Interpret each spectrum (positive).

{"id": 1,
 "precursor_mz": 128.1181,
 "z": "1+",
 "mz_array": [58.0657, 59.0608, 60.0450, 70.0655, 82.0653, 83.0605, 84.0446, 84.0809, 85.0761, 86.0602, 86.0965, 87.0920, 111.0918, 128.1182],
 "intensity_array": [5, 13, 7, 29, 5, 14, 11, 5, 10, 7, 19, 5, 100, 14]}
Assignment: The ion is C6H14N3+. Estimated probability 1.00. tR 6.9 min.
Ranked candidates for C6H13N3 [M+H]+: 10% 2-(2-methyl-4,5-dihydroimidazol-1-yl)ethanamine, CC1=NCCN1CCN | 90% other
Fragment ions: 58.0657 C3H8N+ (loss of C3H6N2) | 59.0608 C2H7N2+ (loss of C4H7N) | 70.0655 C4H8N+ (loss of C2H6N2) | 82.0653 C5H8N+ (loss of CH6N2) | 83.0605 C4H7N2+ (loss of C2H7N) | 84.0809 C5H10N+ (loss of CH4N2) | 85.0761 C4H9N2+ (loss of C2H5N) | 86.0965 C5H12N+ (loss of CH2N2) | 87.0920 C4H11N2+ (loss of C2H3N) | 111.0918 C6H11N2+ (loss of NH3) | 128.1182 precursor

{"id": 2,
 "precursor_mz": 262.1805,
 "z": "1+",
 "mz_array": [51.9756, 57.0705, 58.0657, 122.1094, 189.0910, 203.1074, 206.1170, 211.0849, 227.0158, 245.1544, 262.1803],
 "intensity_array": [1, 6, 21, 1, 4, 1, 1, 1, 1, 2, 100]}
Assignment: The ion is C16H24NO2+. Estimated probability 1.00. tR 7.0 min.
Fragment ions: 57.0705 C4H9+ | 58.0657 C3H8N+ | 189.0910 C12H13O2+ (loss of C4H11N) | 203.1074 C13H15O2+ (loss of C3H9N) | 206.1170 C12H16NO2+ (loss of C4H8) | 245.1544 C16H21O2+ (loss of NH3) | 262.1803 precursor

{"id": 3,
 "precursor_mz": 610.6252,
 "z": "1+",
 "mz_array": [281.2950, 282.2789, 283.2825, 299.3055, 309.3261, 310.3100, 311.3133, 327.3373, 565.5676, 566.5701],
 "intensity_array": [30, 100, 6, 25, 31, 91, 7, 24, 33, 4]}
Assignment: The ion is C38H80N3O2+. Another ion of the same compound would help confirm this. Estimated probability 0.92. tR 7.2 min.
Fragment ions: 281.2950 C18H37N2+ | 282.2789 C18H36NO+ | 299.3055 C18H39N2O+ | 309.3261 C20H41N2+ | 310.3100 C20H40NO+ | 327.3373 C20H43N2O+ | 565.5676 C36H73N2O2+ (loss of C2H7N)

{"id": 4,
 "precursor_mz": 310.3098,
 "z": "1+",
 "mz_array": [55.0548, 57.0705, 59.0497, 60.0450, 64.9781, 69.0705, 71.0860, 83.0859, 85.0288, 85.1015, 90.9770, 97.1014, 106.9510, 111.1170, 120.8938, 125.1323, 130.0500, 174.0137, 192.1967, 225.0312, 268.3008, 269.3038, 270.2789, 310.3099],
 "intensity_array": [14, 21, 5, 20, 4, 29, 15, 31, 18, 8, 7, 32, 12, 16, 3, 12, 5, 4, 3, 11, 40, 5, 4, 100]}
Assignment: The ion is C20H40NO+. Possibly formed in the source. Estimated probability 1.00. tR 7.3 min.
Fragment ions: 55.0548 C4H7+ | 57.0705 C4H9+ | 59.0497 C3H7O+ | 60.0450 C2H6NO+ | 69.0705 C5H9+ | 71.0860 C5H11+ | 83.0859 C6H11+ | 85.1015 C6H13+ | 97.1014 C7H13+ | 111.1170 C8H15+ | 125.1323 C9H17+ | 268.3008 C18H38N+ (loss of C2H2O) | 270.2789 C17H36NO+ (loss of C3H4) | 310.3099 precursor

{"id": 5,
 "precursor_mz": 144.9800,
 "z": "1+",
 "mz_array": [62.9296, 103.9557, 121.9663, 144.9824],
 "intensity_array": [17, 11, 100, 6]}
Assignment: Unknown. tR 7.4 min.

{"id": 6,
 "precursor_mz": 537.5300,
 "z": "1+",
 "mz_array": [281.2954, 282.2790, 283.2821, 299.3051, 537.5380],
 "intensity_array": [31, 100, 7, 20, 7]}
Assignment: Not annotated. tR 7.5 min.

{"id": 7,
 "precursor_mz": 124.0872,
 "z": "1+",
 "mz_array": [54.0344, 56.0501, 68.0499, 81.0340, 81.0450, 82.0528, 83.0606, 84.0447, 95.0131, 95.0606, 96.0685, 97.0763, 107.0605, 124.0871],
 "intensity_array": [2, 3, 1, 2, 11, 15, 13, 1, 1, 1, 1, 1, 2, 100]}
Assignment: The ion is C6H10N3+. Estimated probability 1.00. tR 7.6 min.
Fragment ions: 54.0344 C3H4N+ (loss of C3H6N2) | 56.0501 C3H6N+ (loss of C3H4N2) | 68.0499 C4H6N+ (loss of C2H4N2) | 81.0450 C4H5N2+ (loss of C2H5N) | 83.0606 C4H7N2+ (loss of C2H3N) | 95.0606 C5H7N2+ (loss of CH3N) | 97.0763 C5H9N2+ (loss of HCN) | 107.0605 C6H7N2+ (loss of NH3) | 124.0871 precursor

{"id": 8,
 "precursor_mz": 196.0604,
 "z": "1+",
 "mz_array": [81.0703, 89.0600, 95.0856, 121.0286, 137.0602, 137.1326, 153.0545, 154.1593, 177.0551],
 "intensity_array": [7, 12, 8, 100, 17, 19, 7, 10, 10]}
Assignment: The ion is C9H10NO4+. Estimated probability 0.97. tR 7.7 min.
Fragment ions: 81.0703 C6H9+ | 121.0286 C7H5O2+ (loss of C2H5NO2) | 137.0602 C8H9O2+ (loss of CHNO2) | 153.0545 C8H9O3+ (loss of HNCO)

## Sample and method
Sample origin: Homo sapiens
Acquired on: Q Exactive
This injection: clinical group: healthy; method: C18 positive ESI, Q Exactive; material: urine; extract: methanol
Project: Amerindians UrbanizationGradient
